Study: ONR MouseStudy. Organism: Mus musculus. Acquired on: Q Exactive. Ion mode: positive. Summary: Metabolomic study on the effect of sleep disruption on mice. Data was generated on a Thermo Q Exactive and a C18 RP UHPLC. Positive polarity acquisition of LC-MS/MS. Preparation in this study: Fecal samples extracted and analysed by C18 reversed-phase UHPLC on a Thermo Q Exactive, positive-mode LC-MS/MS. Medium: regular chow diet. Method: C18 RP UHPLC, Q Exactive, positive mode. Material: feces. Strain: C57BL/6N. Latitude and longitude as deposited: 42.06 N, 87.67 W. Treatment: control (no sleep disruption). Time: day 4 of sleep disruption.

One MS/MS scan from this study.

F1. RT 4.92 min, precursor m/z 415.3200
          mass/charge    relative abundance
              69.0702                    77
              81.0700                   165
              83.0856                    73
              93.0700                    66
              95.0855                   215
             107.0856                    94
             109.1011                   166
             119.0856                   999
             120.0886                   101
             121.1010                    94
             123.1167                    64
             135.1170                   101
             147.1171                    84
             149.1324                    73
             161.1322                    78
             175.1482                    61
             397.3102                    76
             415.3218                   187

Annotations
F1 (415.3200): Ion formula C27H43O3+; adduct and structure open. Likely class: Steroids and steroid derivatives.
Annotated peaks: 69.0702 C5H9+; 81.0700 C6H9+; 83.0856 C6H11+; 93.0700 C7H9+; 95.0855 C7H11+; 107.0856 C8H11+; 109.1011 C8H13+; 119.0856 C9H11+; 121.1010 C9H13+; 123.1167 C9H15+; 135.1170 C10H15+; 147.1171 C11H15+; 149.1324 C11H17+; 161.1322 C12H17+; 175.1482 C13H19+; 397.3102 C27H41O2+ loss of H2O; 415.3218 C27H43O3+ precursor
